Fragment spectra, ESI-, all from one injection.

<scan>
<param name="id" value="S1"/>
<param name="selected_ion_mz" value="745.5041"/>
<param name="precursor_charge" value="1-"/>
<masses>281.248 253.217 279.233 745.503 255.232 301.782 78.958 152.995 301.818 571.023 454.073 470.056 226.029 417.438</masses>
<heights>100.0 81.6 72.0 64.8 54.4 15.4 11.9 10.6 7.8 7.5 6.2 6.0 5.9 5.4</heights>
<ann>"C18H33O2-" "C16H29O2-" "C18H31O2-" "C40H74O10P- precursor" "C16H31O2-" "" "" "C3H6O5P-" "" "" "" "" "" ""</ann>
</scan>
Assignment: Fragments are those of a phosphatidylglycerol (or its isomer BMP). Mass fits PG 34:2, C40H75O10P, as [M-H]-. Observed at 257 s. Collision energy 40.

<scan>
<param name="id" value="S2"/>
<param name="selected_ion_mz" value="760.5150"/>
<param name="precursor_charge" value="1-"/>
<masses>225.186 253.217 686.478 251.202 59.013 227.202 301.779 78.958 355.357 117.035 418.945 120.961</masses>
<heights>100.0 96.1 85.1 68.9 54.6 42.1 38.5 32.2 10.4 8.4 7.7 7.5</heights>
<ann>"C14H25O2-" "C16H29O2-" "" "C16H27O2-" "" "C14H27O2-" "" "O3P-" "C23H47O2-" "C8H5O-" "" ""</ann>
</scan>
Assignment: PC 30:2, C38H72NO8P, [M+CH3COO]-; phosphatidylcholine by its class-specific fragments. Observed at 257 s. Collision energy 40.

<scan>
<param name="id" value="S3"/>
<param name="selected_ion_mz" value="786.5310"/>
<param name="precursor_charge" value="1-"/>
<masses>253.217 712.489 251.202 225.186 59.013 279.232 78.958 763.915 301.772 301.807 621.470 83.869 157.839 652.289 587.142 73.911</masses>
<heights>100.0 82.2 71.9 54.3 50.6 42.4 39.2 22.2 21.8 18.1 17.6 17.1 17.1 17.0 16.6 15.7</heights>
<ann>"C16H29O2-" "" "C16H27O2-" "C14H25O2-" "" "C18H31O2-" "" "" "" "" "" "" "" "" "" ""</ann>
</scan>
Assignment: phosphatidylcholine; PC 32:3; C40H74NO8P; [M+CH3COO]-. Observed at 257 s. Collision energy 40.

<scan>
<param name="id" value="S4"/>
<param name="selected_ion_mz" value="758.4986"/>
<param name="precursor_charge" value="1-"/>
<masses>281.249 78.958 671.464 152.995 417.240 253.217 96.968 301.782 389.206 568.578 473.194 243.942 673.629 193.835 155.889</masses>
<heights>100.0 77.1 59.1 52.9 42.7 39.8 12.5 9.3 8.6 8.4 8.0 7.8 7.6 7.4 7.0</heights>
<ann>"C18H33O2-" "" "C37H68O8P- loss of C3H5NO2" "" "C21H38O6P-" "C16H29O2-" "" "" "" "" "C22H34O9P-" "" "" "" ""</ann>
</scan>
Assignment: Lipid: PS 16:1_18:1 (C40H74NO10P, [M-H]-). Observed at 258 s. Collision energy 40.

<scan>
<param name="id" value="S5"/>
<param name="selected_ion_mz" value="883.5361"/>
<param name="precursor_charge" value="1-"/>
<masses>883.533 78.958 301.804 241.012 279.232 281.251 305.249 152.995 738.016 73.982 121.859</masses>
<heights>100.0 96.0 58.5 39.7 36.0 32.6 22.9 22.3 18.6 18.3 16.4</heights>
<ann>"C47H80O13P- precursor" "" "" "C6H10O8P-" "C18H31O2-" "" "" "C3H6O5P-" "" "" ""</ann>
</scan>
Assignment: phosphatidylinositol; PI 18:2_20:3; C47H81O13P; [M-H]-. Observed at 257 s. Collision energy 40.

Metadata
Species: Homo sapiens
MS platform: Thermo Q Exactive HF hybrid Orbitrap
Material: A549 cells
Time: 4 days
Treatment: mock infection (DMEM only)
Strain: A549
Title: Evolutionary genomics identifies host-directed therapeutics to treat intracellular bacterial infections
